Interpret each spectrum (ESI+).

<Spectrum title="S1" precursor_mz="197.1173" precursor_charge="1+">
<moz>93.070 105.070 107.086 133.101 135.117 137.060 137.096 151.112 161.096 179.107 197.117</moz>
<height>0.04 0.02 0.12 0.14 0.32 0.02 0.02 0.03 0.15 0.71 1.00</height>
<ion>"C7H9+" "C8H9+ loss of C3H8O3" "C8H11+ loss of C3H6O3" "C10H13+ loss of CH2O2 + H2O" "C10H15+ loss of CH2O3" "C8H9O2+ loss of C3H8O" "C9H13O+ loss of C2H4O2" "C10H15O+ loss of CH2O2" "C11H13O+ loss of 2 H2O" "C11H15O2+ loss of H2O" "C11H17O3+ precursor"</ion>
</Spectrum>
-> C11H16O3, seen as [M+H]+. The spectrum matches Loliolide, CC1(C)CC(O)CC2(C)OC(=O)C=C12 (MSI level 2). Belongs to Benzofurans. Elutes at 12.5 min.

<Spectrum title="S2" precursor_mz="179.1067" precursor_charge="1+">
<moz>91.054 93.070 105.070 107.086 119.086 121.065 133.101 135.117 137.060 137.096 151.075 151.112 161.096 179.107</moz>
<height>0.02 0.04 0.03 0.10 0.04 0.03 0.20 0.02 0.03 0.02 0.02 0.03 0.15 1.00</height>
<ion>"C7H7+ loss of C4H8O2" "C7H9+ loss of C4H6O2" "C8H9+ loss of C3H6O2" "C8H11+ loss of C3H4O2" "C9H11+ loss of C2H4O2" "C8H9O+ loss of C3H6O" "C10H13+ loss of CH2O2" "C10H15+ loss of CO2" "C8H9O2+ loss of C3H6" "C9H13O+ loss of C2H2O" "C9H11O2+ loss of C2H4" "C10H15O+ loss of CO" "C11H13O+ loss of H2O" "C11H15O2+ precursor"</ion>
</Spectrum>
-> Ion formula C11H15O2+; adduct and structure open. Elutes at 12.5 min.

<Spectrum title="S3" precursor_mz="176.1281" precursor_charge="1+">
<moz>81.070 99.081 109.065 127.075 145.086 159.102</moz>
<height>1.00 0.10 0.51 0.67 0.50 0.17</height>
<ion>"C6H9+ loss of C2H9NO3" "C6H11O+ loss of C2H7NO2" "C7H9O+ loss of CH9NO2" "C7H11O2+ loss of CH7NO" "C7H13O3+ loss of CH5N" "C8H15O3+ loss of NH3"</ion>
</Spectrum>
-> C8H18NO3+; most likely C8H14O3 as [M+NH4]+. No structure assigned. Elutes at 12.5 min.

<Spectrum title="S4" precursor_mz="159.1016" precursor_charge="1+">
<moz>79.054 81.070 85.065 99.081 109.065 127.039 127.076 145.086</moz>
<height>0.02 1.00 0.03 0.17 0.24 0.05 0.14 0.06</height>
<ion>"" "C6H9+ loss of C2H6O3" "" "C6H11O+ loss of C2H4O2" "C7H9O+ loss of CH6O2" "" "C7H11O2+ loss of CH4O" "C7H13O3+ loss of CH2"</ion>
</Spectrum>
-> C8H15O3+; most likely C8H14O3 as [M+H]+. No structure assigned. Elutes at 12.6 min.

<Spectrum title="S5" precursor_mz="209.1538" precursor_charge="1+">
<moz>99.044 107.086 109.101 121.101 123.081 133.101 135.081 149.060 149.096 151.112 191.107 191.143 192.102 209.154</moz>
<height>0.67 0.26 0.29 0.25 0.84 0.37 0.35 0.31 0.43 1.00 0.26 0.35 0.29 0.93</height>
<ion>"C5H7O2+" "C8H11+" "C8H13+" "C9H13+ loss of C4H8O2" "C8H11O+ loss of C5H10O" "C10H13+ loss of C3H8O2" "C9H11O+ loss of C4H10O" "" "C10H13O+ loss of C3H8O" "C10H15O+ loss of C3H6O" "" "C13H19O+ loss of H2O" "" "C13H21O2+ precursor"</ion>
</Spectrum>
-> Ion formula C13H21O2+; adduct and structure open. Elutes at 12.6 min.

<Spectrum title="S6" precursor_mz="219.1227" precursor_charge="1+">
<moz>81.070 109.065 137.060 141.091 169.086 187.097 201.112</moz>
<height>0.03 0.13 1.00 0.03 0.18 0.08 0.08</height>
<ion>"" "C7H9O+" "C8H9O2+ loss of C2H10O3" "" "C9H13O3+ loss of CH6O2" "C9H15O4+ loss of CH4O" "C10H17O4+ loss of H2O"</ion>
</Spectrum>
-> C10H19O5+; most likely C10H18O5 as [M+H]+. No structure assigned. Elutes at 12.5 min.

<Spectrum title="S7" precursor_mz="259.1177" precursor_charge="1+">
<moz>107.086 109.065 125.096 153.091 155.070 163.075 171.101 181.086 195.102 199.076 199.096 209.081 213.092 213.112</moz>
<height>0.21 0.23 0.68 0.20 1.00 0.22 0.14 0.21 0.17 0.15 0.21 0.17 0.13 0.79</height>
<ion>"C8H11+" "C7H9O+" "C8H13O+" "C9H13O2+" "C8H11O3+" "C10H11O2+ loss of C2H8O4" "C9H15O3+ loss of C3H4O3" "C10H13O3+ loss of C2H6O3" "C11H15O3+ loss of CH2O2 + H2O" "" "C10H15O4+ loss of C2H4O2" "C11H13O4+ loss of CH6O2" "" "C11H17O4+ loss of CH2O2"</ion>
</Spectrum>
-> C12H19O6+; most likely C12H18O6 as [M+H]+. No structure assigned. Elutes at 12.5 min.

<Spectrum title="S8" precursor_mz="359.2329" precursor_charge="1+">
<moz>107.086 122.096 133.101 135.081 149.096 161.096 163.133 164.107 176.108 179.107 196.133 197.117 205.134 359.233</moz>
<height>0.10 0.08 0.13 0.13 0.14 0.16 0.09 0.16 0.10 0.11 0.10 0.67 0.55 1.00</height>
<ion>"C8H11+" "C8H12N+" "C10H13+" "C9H11O+" "C10H13O+" "C11H13O+" "C8H19O3+" "C10H14NO+" "C11H14NO+" "C11H15O2+" "C11H18NO2+" "C11H17O3+" "C12H17N2O+" "C21H31N2O3+ precursor"</ion>
</Spectrum>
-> C21H31N2O3+; most likely C21H30N2O3 as [M+H]+. No structure assigned. Elutes at 12.5 min.

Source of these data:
Listed for the study as a whole: Synechococcus, environmental samples
Mass spectrometer: Q Exactive HF
Preparation in this study: Extracts analysed by reversed-phase LC-MS/MS on a Q Exactive HF in positive mode; triplicate injections.
Study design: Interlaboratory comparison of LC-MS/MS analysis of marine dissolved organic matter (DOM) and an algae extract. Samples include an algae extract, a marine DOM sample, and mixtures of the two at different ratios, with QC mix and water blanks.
Method: positive mode LC-MS/MS, Q Exactive HF
Dataset: DOM Interlab-LCMS 2021 - Lab24
Repository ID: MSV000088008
